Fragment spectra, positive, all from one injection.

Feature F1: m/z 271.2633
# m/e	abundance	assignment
55.0550	6.91	C4H7+
57.0708	33.62
60.0480	3.07
69.0706	25.27	C5H9+
71.0862	32.52	C5H11+
81.0705	4.89	C6H9+
83.0861	25.90	C6H11+
85.1018	19.36	C6H13+
89.0602	3.85
95.0861	7.53	C7H11+
97.0651	6.04	C6H9O+
97.1017	8.94	C7H13+
102.0054	4.05
103.0758	35.91	C5H11O2+
107.0860	4.41	C8H11+
117.0911	18.98	C6H13O2+
135.1167	5.13	C10H15+
149.1323	5.00	C11H17+
271.2625	100.00	precursor
Result: C17H35O2+; most likely C17H34O2 as [M+H]+. No structure assigned. Likely class: Fatty Acyls. Confidence 0.96. RT = 64.8 min.
Chance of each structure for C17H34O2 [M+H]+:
  Methyl hexadecanoate, CCCCCCCCCCCCCCCC(=O)OC, p=37%
  not listed, p=63%

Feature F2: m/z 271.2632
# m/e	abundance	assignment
55.0549	7.40	C4H7+
57.0707	59.77	C4H9+
69.0706	18.70	C5H9+
71.0863	34.72	C5H11+
73.0653	4.39	C4H9O+
81.0705	6.00	C6H9+
83.0860	19.78	C6H11+
85.1017	17.53	C6H13+
89.0602	3.88
93.0705	5.31	C7H9+
95.0856	4.18	C7H11+
97.1017	7.25	C7H13+
103.0755	31.71	C5H11O2+
109.1015	5.33	C8H13+
109.9631	3.50
111.0799	4.21	C7H11O+
111.1075	4.22
111.1166	3.82	C8H15+
117.0912	24.18	C6H13O2+
135.1164	7.26	C10H15+
165.0531	3.54
271.2621	100.00	precursor
Result: C17H35O2+; most likely C17H34O2 as [M+H]+. No structure assigned. Likely class: Fatty Acyls. Confidence 0.97. RT = 65.0 min.
Chance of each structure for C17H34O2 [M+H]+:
  Methyl hexadecanoate, CCCCCCCCCCCCCCCC(=O)OC, p=37%
  not listed, p=63%

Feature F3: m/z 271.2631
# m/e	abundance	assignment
55.0551	14.83	C4H7+
57.0707	59.57	C4H9+
67.0550	3.81	C5H7+
69.0706	22.69	C5H9+
71.0862	38.62	C5H11+
73.0654	2.97	C4H9O+
81.0704	5.29	C6H9+
83.0862	16.14	C6H11+
83.9092	3.03
85.1017	17.71	C6H13+
89.0601	4.55
95.0862	5.88	C7H11+
97.1014	14.58	C7H13+
103.0757	37.57	C5H11O2+
107.0860	3.53	C8H11+
109.1013	4.90	C8H13+
117.0911	22.75	C6H13O2+
121.1015	4.35	C9H13+
125.0960	4.98	C8H13O+
196.8439	3.54
271.2620	100.00	precursor
Result: C17H35O2+; most likely C17H34O2 as [M+H]+. No structure assigned. Likely class: Fatty Acyls. Confidence 0.97. RT = 64.8 min.
Chance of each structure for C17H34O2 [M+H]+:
  Methyl hexadecanoate, CCCCCCCCCCCCCCCC(=O)OC, p=38%
  not listed, p=62%

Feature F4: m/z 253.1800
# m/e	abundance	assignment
57.0707	20.97	C4H9+
71.0862	3.65
85.1016	2.08
123.0435	4.19	C7H7O2+
141.0543	52.73	C7H9O3+
148.8932	2.22
179.1062	16.35	C11H15O2+ (C4H10O lost)
197.1166	100.00	C11H17O3+ (C4H8 lost)
253.1787	2.89	precursor
Result: C15H25O3+; most likely C15H24O3 as [M+H]+. No structure assigned. Confidence 0.93. RT = 65.0 min.
Chance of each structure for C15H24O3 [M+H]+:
  5,7-ditert-butyl-8-oxabicyclo[3.2.1]octane-3,6-dione, CC(C)(C)C1C(=O)C2(C(C)(C)C)CC(=O)CC1O2, p=9%
  CC(C)(C)CC(=O)C=CC=CC(=O)OC(C)(C)C (in silico), p=4%
  not listed, p=87%

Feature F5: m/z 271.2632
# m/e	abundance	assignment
55.0551	14.60	C4H7+
57.0708	63.48	C4H9+
69.0707	22.11	C5H9+
71.0861	33.59	C5H11+
73.0652	3.50	C4H9O+
81.0706	6.16	C6H9+
83.0861	19.84	C6H11+
85.1017	8.48	C6H13+
95.0859	5.72	C7H11+
97.0649	3.81	C6H9O+
97.1016	17.36	C7H13+
103.0755	42.11	C5H11O2+
108.8510	3.88
117.0910	18.71	C6H13O2+
121.1013	6.04	C9H13+
125.0963	3.52	C8H13O+
131.1064	4.82	C7H15O2+
145.0230	3.38
149.1322	4.57	C11H17+
186.1025	4.49
220.7549	3.37
259.1956	3.56
271.2621	100.00	precursor
Result: C17H35O2+; most likely C17H34O2 as [M+H]+. No structure assigned. Likely class: Fatty Acyls. Confidence 0.96. RT = 64.9 min.
Chance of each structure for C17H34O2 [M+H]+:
  Methyl hexadecanoate, CCCCCCCCCCCCCCCC(=O)OC, p=37%
  not listed, p=63%

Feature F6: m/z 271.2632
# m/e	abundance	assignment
52.0273	4.69
55.0550	10.06	C4H7+
57.0707	69.14	C4H9+
69.0706	25.59	C5H9+
71.0863	37.38	C5H11+
72.0285	3.50
81.0704	6.40	C6H9+
83.0497	4.51	C5H7O+
83.0861	20.13	C6H11+
85.1016	16.25	C6H13+
87.9167	3.93
89.0601	4.40
95.0859	16.19	C7H11+
97.1014	15.75	C7H13+
103.0755	54.20	C5H11O2+
107.0856	7.99	C8H11+
109.1009	4.53	C8H13+
117.0912	25.66	C6H13O2+
135.1171	4.96	C10H15+
139.1116	5.07	C9H15O+
149.0535	4.03
188.9645	4.99
271.2623	100.00	precursor
Result: C17H35O2+; most likely C17H34O2 as [M+H]+. No structure assigned. Likely class: Fatty Acyls. Confidence 0.96. RT = 64.9 min.
Chance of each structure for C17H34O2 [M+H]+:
  Methyl hexadecanoate, CCCCCCCCCCCCCCCC(=O)OC, p=37%
  not listed, p=63%

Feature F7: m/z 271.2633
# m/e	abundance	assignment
52.0226	3.16
53.9780	2.82
55.0551	15.50	C4H7+
57.0707	45.39	C4H9+
59.0500	4.03	C3H7O+
69.0706	19.23	C5H9+
69.9590	3.55
71.0862	22.91	C5H11+
83.0861	14.87	C6H11+
85.1018	8.94	C6H13+
89.0603	7.12
95.0417	3.94
95.0859	3.73	C7H11+
97.0650	6.41	C6H9O+
97.1012	5.34	C7H13+
103.0754	51.61	C5H11O2+
111.0811	3.76	C7H11O+
117.0910	22.66	C6H13O2+
271.2618	100.00	precursor
Result: C17H35O2+; most likely C17H34O2 as [M+H]+. No structure assigned. Likely class: Fatty Acyls. Confidence 0.98. RT = 64.8 min

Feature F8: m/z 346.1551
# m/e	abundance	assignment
52.9151	3.03
92.9249	3.64
148.0332	3.11
276.1370	13.16	C19H18NO+ (C2H2N2O lost)
278.1407	5.15
291.1477	33.42	C19H19N2O+ (C2HNO lost)
301.1327	6.65	C20H17N2O+ (CH3NO lost)
306.1346	64.55	C19H18N2O2+•
317.1516	15.47	C20H19N3O+•
319.1426	100.00	C20H19N2O2+ (HCN lost)
329.1274	21.40	C21H17N2O2+ (NH3 lost)
346.1535	42.46	precursor
Result: C21H20N3O2+; most likely C21H19N3O2 as [M+H]+. No structure assigned. Confidence 0.89. RT = 64.8 min

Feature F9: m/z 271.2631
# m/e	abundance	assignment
55.0552	9.23
57.0707	73.97	C4H9+
64.0598	4.38
69.0705	29.74	C5H9+
71.0862	39.75	C5H11+
73.0655	4.81	C4H9O+
79.9904	4.63
83.0861	23.52	C6H11+
85.0286	4.21
85.1017	10.64	C6H13+
89.0600	6.12
95.0860	7.83	C7H11+
97.1015	20.06	C7H13+
103.0756	48.19	C5H11O2+
117.0910	28.61	C6H13O2+
125.0964	5.89	C8H13O+
271.2621	100.00	precursor
Result: C17H35O2+; most likely C17H34O2 as [M+H]+. No structure assigned. Likely class: Fatty Acyls. Confidence 0.99. RT = 64.8 min

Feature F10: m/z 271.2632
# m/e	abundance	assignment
55.0550	15.43	C4H7+
57.0708	60.25	C4H9+
69.0706	21.02	C5H9+
71.0862	33.81	C5H11+
83.0497	3.07	C5H7O+
83.0861	18.68	C6H11+
85.1016	14.09	C6H13+
89.0598	4.35
95.0859	7.48	C7H11+
97.1015	22.81	C7H13+
103.0754	35.86	C5H11O2+
117.0910	13.98	C6H13O2+
125.0959	4.81	C8H13O+
135.1165	4.97	C10H15+
149.1327	3.51	C11H17+
271.2621	100.00	precursor
Result: C17H35O2+; most likely C17H34O2 as [M+H]+. No structure assigned. Likely class: Fatty Acyls. Confidence 0.96. RT = 64.9 min.
Chance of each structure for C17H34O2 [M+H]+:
  Methyl hexadecanoate, CCCCCCCCCCCCCCCC(=O)OC, p=37%
  not listed, p=63%

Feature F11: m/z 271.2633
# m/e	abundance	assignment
55.0551	6.70	C4H7+
57.0344	3.46	C3H5O+
57.0707	52.10	C4H9+
57.9467	3.16
66.9293	3.06
69.0706	22.51	C5H9+
71.0863	31.54	C5H11+
73.0654	4.90	C4H9O+
81.0703	4.03	C6H9+
83.0860	21.66	C6H11+
85.1018	16.16	C6H13+
97.0652	4.21	C6H9O+
97.1014	8.22	C7H13+
99.9058	3.25
103.0754	38.77	C5H11O2+
109.1015	4.72	C8H13+
117.0910	13.01	C6H13O2+
131.1064	6.99	C7H15O2+
149.1322	4.12	C11H17+
271.2619	100.00	precursor
Result: C17H35O2+; most likely C17H34O2 as [M+H]+. No structure assigned. Likely class: Fatty Acyls. Confidence 0.96. RT = 65.0 min.
Chance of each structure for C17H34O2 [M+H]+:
  Methyl hexadecanoate, CCCCCCCCCCCCCCCC(=O)OC, p=37%
  not listed, p=63%

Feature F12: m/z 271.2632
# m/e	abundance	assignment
54.9362	3.10
55.0550	8.91	C4H7+
57.0707	56.59	C4H9+
69.0706	28.64	C5H9+
71.0862	36.74	C5H11+
73.0658	3.62
81.0704	6.93	C6H9+
83.0860	27.25	C6H11+
85.1016	18.15	C6H13+
95.0860	9.18	C7H11+
97.1015	21.47	C7H13+
103.0755	49.58	C5H11O2+
107.0860	6.02	C8H11+
109.1018	4.26	C8H13+
117.0911	28.52	C6H13O2+
131.1067	4.92	C7H15O2+
135.1163	5.11	C10H15+
271.2620	100.00	precursor
Result: C17H35O2+; most likely C17H34O2 as [M+H]+. No structure assigned. Likely class: Fatty Acyls. Confidence 0.97. RT = 64.9 min.
Chance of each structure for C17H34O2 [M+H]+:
  Methyl hexadecanoate, CCCCCCCCCCCCCCCC(=O)OC, p=37%
  not listed, p=63%

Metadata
Source: Streptomyces coelicolor
Mass spectrometer: Diones UltiMate 3000
Preparation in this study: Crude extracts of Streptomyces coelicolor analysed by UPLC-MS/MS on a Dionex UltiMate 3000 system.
Data set: Streptomyces data August 2019
Tags: Streptomyces
